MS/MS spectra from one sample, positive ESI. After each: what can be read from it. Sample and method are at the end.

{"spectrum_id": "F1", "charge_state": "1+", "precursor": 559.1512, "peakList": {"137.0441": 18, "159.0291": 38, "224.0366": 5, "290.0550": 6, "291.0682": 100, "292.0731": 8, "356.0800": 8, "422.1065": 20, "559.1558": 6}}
Composition C20H24N8NaO10+; not identified further. Likely class: Purine nucleosides. Estimated probability 0.96. Retention 56 s.
Peak formulas, by exact mass: 159.0291 = C6H7O5+; 559.1558 = C20H24N8NaO10+ precursor

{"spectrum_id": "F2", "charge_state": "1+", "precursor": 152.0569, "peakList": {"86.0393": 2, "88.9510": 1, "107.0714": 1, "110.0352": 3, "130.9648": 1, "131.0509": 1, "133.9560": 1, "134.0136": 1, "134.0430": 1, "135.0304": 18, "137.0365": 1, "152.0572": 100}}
Composition C5H6N5O+; not identified further. Estimated probability 1.00. Retention 68 s.
Peak formulas, by exact mass: 110.0352 = C4H4N3O+ (CH2N2 lost); 135.0304 = C5H3N4O+ (NH3 lost); 152.0572 = C5H6N5O+ precursor

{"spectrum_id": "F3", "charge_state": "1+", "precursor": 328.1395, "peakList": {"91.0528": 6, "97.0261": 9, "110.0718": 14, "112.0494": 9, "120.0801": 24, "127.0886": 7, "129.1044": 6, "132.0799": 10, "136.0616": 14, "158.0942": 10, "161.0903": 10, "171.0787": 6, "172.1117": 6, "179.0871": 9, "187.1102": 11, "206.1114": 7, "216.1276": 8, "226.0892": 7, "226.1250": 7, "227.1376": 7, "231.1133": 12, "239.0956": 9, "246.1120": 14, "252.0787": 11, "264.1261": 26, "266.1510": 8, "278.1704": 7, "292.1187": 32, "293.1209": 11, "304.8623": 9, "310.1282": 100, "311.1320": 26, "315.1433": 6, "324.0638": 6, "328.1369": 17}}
Composition C15H22NO7+; not identified further. Estimated probability 0.93. Retention 96 s.
Peak formulas, by exact mass: 120.0801 = C8H10N+; 132.0799 = C9H10N+; 172.1117 = C12H14N+; 246.1120 = C14H16NO3+ (CH6O4 lost); 292.1187 = C15H18NO5+ (2 H2O lost); 310.1282 = C15H20NO6+ (H2O lost); 328.1369 = C15H22NO7+ precursor

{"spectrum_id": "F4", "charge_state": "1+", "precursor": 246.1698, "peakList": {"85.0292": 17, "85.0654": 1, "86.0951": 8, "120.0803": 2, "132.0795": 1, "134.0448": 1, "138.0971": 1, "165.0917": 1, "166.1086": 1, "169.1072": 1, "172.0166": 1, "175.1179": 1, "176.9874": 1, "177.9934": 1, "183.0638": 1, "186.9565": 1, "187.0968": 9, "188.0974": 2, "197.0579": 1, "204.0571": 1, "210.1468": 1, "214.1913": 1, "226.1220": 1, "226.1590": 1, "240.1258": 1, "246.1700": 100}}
Composition C12H24NO4+; not identified further. Estimated probability 0.98. Retention 116 s.
Peak formulas, by exact mass: 85.0292 = C4H5O2+; 85.0654 = C5H9O+; 120.0803 = C8H10N+; 134.0448 = C4H8NO4+; 165.0917 = C10H13O2+ (C2H11NO2 lost); 187.0968 = C9H15O4+ (C3H9N lost); 246.1700 = C12H24NO4+ precursor

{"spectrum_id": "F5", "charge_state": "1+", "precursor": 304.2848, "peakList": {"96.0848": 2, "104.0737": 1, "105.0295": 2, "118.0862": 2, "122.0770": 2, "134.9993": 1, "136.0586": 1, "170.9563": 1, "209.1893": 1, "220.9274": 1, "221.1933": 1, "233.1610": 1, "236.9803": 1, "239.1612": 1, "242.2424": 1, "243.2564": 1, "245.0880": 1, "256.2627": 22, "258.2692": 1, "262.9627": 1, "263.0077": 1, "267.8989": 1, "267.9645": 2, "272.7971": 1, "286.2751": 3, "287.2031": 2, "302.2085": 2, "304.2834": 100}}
Composition C17H38NO3+; not identified further. Estimated probability 0.98. Retention 200 s.
Peak formulas, by exact mass: 118.0862 = C5H12NO2+; 209.1893 = C14H25O+ (C3H13NO2 lost); 256.2627 = C16H34NO+ (CH4O2 lost); 304.2834 = C17H38NO3+ precursor

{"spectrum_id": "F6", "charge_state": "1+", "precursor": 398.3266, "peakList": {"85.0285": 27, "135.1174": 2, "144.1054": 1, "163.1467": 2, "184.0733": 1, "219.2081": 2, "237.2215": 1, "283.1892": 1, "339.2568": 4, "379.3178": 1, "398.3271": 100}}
Composition C23H44NO4+; not identified further. Estimated probability 0.99. Retention 250 s.
Peak formulas, by exact mass: 85.0285 = C4H5O2+; 135.1174 = C10H15+; 237.2215 = C16H29O+; 283.1892 = C16H27O4+; 398.3271 = C23H44NO4+ precursor

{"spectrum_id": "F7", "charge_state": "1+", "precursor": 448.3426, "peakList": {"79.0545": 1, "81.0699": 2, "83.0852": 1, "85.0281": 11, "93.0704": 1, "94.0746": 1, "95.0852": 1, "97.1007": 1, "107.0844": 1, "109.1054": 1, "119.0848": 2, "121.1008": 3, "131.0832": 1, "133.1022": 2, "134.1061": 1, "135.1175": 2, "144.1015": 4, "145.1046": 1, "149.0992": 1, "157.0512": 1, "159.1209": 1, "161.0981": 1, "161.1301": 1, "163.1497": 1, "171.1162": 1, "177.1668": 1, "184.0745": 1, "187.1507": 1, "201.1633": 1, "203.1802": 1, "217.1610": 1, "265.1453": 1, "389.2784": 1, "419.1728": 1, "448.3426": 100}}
Composition C27H46NO4+; not identified further. Likely class: Fatty Acyls. Estimated probability 1.00. Retention 268 s.
Peak formulas, by exact mass: 79.0545 = C6H7+; 81.0699 = C6H9+; 83.0852 = C6H11+; 85.0281 = C4H5O2+; 93.0704 = C7H9+; 95.0852 = C7H11+; 97.1007 = C7H13+; 119.0848 = C9H11+; 121.1008 = C9H13+; 135.1175 = C10H15+; 144.1015 = C7H14NO2+; 157.0512 = C10H7NO+•; 171.1162 = C13H15+; 201.1633 = C15H21+; 203.1802 = C15H23+; 448.3426 = C27H46NO4+ precursor

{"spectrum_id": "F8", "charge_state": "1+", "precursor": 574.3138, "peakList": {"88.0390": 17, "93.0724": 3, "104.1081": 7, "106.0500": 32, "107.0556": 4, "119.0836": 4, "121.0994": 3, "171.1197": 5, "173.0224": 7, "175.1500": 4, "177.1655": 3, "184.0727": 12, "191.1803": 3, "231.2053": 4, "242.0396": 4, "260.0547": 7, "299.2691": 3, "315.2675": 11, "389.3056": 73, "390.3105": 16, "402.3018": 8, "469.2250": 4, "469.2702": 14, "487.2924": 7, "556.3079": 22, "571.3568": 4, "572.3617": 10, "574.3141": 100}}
Lipid LPS 22:4 (C28H48NO9P, [M+H]+); chains and positions are not fixed. Estimated probability 0.90. Retention 294 s.
Peak formulas, by exact mass: 88.0390 = C3H6NO2+; 106.0500 = C3H8NO3+; 184.0727 = C5H15NO4P+; 191.1803 = C14H23+; 260.0547 = C13H10NO5+; 315.2675 = C22H35O+; 389.3056 = C25H41O3+; 469.2702 = C25H42O6P+; 574.3141 = C28H49NO9P+ precursor

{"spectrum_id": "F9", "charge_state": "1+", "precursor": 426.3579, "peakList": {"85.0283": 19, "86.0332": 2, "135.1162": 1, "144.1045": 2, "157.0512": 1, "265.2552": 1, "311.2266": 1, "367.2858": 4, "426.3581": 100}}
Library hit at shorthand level: CAR 18:1 | C25H47NO4 | [M+H]+. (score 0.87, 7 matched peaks). Retention 303 s.
Peak formulas, by exact mass: 85.0283 = C4H5O2+; 135.1162 = C10H15+; 426.3581 = C25H48NO4+ precursor

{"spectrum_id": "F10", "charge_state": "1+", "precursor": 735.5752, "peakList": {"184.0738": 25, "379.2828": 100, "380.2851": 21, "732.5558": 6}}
Composition C42H80NaO8+; not identified further. Estimated probability 0.95. Retention 426 s.
Peak formulas, by exact mass: 184.0738 = C9H12O4+•

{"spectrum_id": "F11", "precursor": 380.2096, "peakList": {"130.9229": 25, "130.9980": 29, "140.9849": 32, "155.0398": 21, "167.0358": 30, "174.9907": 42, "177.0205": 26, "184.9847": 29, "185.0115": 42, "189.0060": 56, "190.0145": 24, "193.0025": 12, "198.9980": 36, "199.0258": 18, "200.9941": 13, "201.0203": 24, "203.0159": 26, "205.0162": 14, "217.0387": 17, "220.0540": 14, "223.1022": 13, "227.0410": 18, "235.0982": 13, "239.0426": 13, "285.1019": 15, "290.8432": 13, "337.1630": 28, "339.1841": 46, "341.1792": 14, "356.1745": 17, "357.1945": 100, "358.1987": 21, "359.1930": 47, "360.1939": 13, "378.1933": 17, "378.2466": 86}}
Not annotated. Retention 481 s.

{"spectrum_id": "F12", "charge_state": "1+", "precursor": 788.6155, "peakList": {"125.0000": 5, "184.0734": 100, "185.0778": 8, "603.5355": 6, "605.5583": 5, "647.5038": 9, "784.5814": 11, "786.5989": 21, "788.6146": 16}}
Likely formula C44H86NO8P ([M+H]+, ion C44H87NO8P+). Likely class: Glycerophospholipids. Estimated probability 0.92. Retention 625 s.
Peak formulas, by exact mass: 125.0000 = C2H6O4P+; 184.0734 = C5H15NO4P+; 603.5355 = C39H71O4+; 788.6146 = C44H87NO8P+ precursor

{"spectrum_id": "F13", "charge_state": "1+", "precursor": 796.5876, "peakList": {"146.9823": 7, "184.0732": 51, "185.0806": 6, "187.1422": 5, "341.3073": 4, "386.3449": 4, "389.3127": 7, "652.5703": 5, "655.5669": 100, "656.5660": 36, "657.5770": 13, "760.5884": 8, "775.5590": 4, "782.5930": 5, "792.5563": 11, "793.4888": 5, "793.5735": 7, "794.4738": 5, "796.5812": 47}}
Composition C45H83NO8P+; not identified further. Likely class: Glycerophospholipids. Estimated probability 0.98. Retention 635 s.
Peak formulas, by exact mass: 184.0732 = C5H15NO4P+; 185.0806 = C9H13O4+; 655.5669 = C43H75O4+; 796.5812 = C45H83NO8P+ precursor

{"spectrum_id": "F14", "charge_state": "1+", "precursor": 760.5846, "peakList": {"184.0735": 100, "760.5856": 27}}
Likely formula C42H82NO8P ([M+H]+, ion C42H83NO8P+). Estimated probability 0.94. Retention 713 s.
Peak formulas, by exact mass: 184.0735 = C5H15NO4P+; 760.5856 = C42H83NO8P+ precursor

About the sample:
Organism or sample type: Mus musculus
MS platform: maXis
Dataset: CalTech murine model autism study
MassIVE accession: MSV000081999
